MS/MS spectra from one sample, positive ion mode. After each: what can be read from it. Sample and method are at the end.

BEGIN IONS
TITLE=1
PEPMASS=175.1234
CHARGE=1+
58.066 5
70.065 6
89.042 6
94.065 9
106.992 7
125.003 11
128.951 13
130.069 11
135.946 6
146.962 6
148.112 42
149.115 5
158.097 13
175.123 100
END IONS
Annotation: The ion is C11H15N2+. May be an in-source fragment. Estimated probability 0.98. RT = 0.8 min.
Peaks: m/z 58.066 C3H8N+; m/z 70.065 C4H8N+; m/z 94.065 C6H8N+ loss of C5H7N; m/z 148.112 C10H14N+ loss of HCN; m/z 158.097 C11H12N+ loss of NH3; m/z 175.123 C11H15N2+ (precursor)

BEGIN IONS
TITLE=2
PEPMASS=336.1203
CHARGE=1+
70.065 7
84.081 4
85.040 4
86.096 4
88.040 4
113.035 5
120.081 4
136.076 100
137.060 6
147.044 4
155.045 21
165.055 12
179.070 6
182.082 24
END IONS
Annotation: C15H18N3O6+; most likely C15H17N3O6 as [M+H]+. No structure assigned. Class: Carboxylic acids and derivatives. Estimated probability 0.93. RT = 0.8 min.
Structure candidates for C15H17N3O6 [M+H]+, most likely first: O=C(CC1NC(=O)CNC1=O)NC(Cc1ccc(O)cc1)C(=O)O (in silico), p=18%; none of these, p=82%
Peaks: m/z 70.065 C4H8N+; m/z 85.040 C3H5N2O+; m/z 86.096 C5H12N+; m/z 113.035 C4H5N2O2+; m/z 136.076 C8H10NO+; m/z 137.060 C8H9O2+; m/z 155.045 C6H7N2O3+; m/z 165.055 C9H9O3+; m/z 179.070 C10H11O3+; m/z 182.082 C9H12NO3+

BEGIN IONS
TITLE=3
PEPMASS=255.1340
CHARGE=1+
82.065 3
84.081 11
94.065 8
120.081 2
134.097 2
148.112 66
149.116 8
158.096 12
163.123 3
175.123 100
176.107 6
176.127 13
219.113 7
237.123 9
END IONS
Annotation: The ion is C12H19N2O4+. Class: Carboxylic acids and derivatives. Estimated probability 1.00. RT = 0.8 min.
Peaks: m/z 84.081 C5H10N+; m/z 94.065 C6H8N+; m/z 148.112 C10H14N+; m/z 158.096 C11H12N+ loss of CH7NO4; m/z 175.123 C11H15N2+ loss of CH4O4; m/z 176.107 C11H14NO+ loss of CH5NO3; m/z 219.113 C12H15N2O2+ loss of 2 H2O; m/z 237.123 C12H17N2O3+ loss of H2O

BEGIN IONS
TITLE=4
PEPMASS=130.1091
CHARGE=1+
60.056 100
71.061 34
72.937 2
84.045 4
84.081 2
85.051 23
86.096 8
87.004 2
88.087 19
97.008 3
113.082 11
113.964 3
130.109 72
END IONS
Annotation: C4H12N5+; most likely C4H11N5 as [M+H]+. No structure assigned. Class: Organonitrogen compounds. Estimated probability 0.98. RT = 0.8 min.
Peaks: m/z 71.061 C3H7N2+ loss of CH5N3; m/z 88.087 C3H10N3+ loss of CH2N2; m/z 113.082 C4H9N4+ loss of NH3; m/z 130.109 C4H12N5+ (precursor)

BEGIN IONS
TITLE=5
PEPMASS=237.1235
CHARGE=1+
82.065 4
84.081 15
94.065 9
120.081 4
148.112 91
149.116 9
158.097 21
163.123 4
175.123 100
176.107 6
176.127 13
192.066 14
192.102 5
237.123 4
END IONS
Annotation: The ion is C12H17N2O3+. Estimated probability 1.00. RT = 0.8 min.
Structure candidates for C12H18N2O4 [M+H-H2O]+, most likely first: pyrraline, NC(CCCCn1c(C=O)ccc1CO)C(=O)O, p=25%; none of these, p=75%
Peaks: m/z 82.065 C5H8N+; m/z 84.081 C5H10N+; m/z 94.065 C6H8N+; m/z 120.081 C8H10N+; m/z 148.112 C10H14N+ loss of C2H3NO3; m/z 158.097 C11H12N+ loss of CH5NO3; m/z 175.123 C11H15N2+ loss of CH2O3; m/z 176.107 C11H14NO+ loss of CH3NO2; m/z 192.066 C10H10NO3+ loss of C2H7N; m/z 192.102 C11H14NO2+ loss of CH3NO; m/z 237.123 C12H17N2O3+ (precursor)

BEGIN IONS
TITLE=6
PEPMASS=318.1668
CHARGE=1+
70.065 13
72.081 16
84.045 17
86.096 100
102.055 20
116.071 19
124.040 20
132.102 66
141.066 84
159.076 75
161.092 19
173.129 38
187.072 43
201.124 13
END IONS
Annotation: C13H24N3O6+; most likely C13H23N3O6 as [M+H]+. No structure assigned. Class: Carboxylic acids and derivatives. Estimated probability 0.98. RT = 0.8 min.
Structure candidates for C13H23N3O6 [M+H]+, most likely first: Gly-Glu-Ile, CCC(C)C(NC(=O)C(CCC(=O)O)NC(=O)CN)C(=O)O, p=10%; Gly-Glu-Leu, CC(C)CC(NC(=O)C(CCC(=O)O)NC(=O)CN)C(=O)O, p=9%; none of these, p=81%
Peaks: m/z 70.065 C4H8N+; m/z 72.081 C4H10N+; m/z 84.045 C4H6NO+; m/z 86.096 C5H12N+; m/z 102.055 C4H8NO2+; m/z 116.071 C5H10NO2+; m/z 124.040 C6H6NO2+; m/z 132.102 C6H14NO2+; m/z 141.066 C6H9N2O2+; m/z 159.076 C6H11N2O3+; m/z 161.092 C6H13N2O3+; m/z 173.129 C8H17N2O2+; m/z 187.072 C7H11N2O4+; m/z 201.124 C9H17N2O3+

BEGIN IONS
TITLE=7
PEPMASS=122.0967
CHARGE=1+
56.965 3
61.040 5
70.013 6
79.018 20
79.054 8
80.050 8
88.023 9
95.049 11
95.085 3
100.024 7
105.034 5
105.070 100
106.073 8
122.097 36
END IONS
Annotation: The ion is C8H12N+. Estimated probability 1.00. RT = 0.8 min.
Peaks: m/z 79.054 C6H7+ loss of C2H5N; m/z 80.050 C5H6N+ loss of C3H6; m/z 105.070 C8H9+ loss of NH3; m/z 122.097 C8H12N+ (precursor)

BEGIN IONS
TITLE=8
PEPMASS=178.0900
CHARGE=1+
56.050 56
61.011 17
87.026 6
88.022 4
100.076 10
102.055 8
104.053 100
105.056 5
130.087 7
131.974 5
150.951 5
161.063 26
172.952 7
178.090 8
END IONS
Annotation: Tentative: Methionine ethyl ester (C7H15NO2S, [M+H]+), CCOC(=O)C(N)CCSC, or a close isomer. Compound class: Carboxylic acids and derivatives. RT = 0.9 min.
Peaks: m/z 56.050 C3H6N+; m/z 61.011 C2H5S+; m/z 87.026 C4H7S+ loss of C3H9NO2; m/z 102.055 C4H8NO2+ loss of C3H8S; m/z 104.053 C4H10NS+ loss of C3H6O2; m/z 130.087 C6H12NO2+ loss of CH4S; m/z 161.063 C7H13O2S+ loss of NH3; m/z 178.090 C7H16NO2S+ (precursor)

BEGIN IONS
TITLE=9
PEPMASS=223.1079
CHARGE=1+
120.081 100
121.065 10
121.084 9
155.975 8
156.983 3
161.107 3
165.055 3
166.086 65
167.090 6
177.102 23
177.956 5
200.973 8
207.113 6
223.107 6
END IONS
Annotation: [M+H]+, C11H14N2O3, NCC(=O)NC(Cc1ccccc1)C(=O)O, Glycyl-L-phenylalanine [level 2]. RT = 0.9 min.
Peaks: m/z 120.081 C8H10N+ phenylalanine immonium; m/z 165.055 C9H9O3+ loss of C2H6N2; m/z 166.086 C9H12NO2+ loss of C2H3NO; m/z 177.102 C10H13N2O+ loss of CH2O2; m/z 223.107 C11H15N2O3+ (precursor)

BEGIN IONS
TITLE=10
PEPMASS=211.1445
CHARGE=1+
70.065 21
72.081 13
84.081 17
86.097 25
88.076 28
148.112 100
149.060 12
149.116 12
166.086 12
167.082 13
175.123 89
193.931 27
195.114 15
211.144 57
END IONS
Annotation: Ion formula probably C11H19N2O2+. Estimated probability 0.80. RT = 0.9 min.
Peaks: m/z 70.065 C4H8N+; m/z 72.081 C4H10N+; m/z 84.081 C5H10N+; m/z 86.097 C5H12N+; m/z 88.076 C4H10NO+; m/z 148.112 C10H14N+ loss of CH5NO2; m/z 166.086 C9H12NO2+ loss of C2H7N; m/z 167.082 C8H11N2O2+ loss of C3H8; m/z 175.123 C11H15N2+ loss of 2 H2O; m/z 195.114 C10H15N2O2+ loss of CH4; m/z 211.144 C11H19N2O2+ (precursor)

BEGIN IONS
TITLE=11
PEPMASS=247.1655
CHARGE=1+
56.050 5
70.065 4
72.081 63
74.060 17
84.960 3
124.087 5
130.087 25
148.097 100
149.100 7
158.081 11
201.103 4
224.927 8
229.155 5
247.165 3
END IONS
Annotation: The ion is C11H23N2O4+. Estimated probability 1.00. RT = 0.9 min.
Peaks: m/z 56.050 C3H6N+; m/z 72.081 C4H10N+; m/z 74.060 C3H8NO+; m/z 130.087 C6H12NO2+; m/z 148.097 C6H14NO3+ loss of C5H9NO; m/z 158.081 C7H12NO3+ loss of C4H11NO; m/z 229.155 C11H21N2O3+ loss of H2O; m/z 247.165 C11H23N2O4+ (precursor)

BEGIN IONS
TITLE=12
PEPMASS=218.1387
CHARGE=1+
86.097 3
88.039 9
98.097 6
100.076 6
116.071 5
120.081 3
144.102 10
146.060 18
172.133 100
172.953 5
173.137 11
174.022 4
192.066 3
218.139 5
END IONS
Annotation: The ion is C10H20NO4+. Class: Carboxylic acids and derivatives. Estimated probability 1.00. RT = 1.0 min.
Peaks: m/z 88.039 C3H6NO2+; m/z 98.097 C6H12N+; m/z 100.076 C5H10NO+; m/z 116.071 C5H10NO2+; m/z 144.102 C7H14NO2+ loss of C3H6O2; m/z 172.133 C9H18NO2+ loss of CH2O2; m/z 218.139 C10H20NO4+ (precursor)
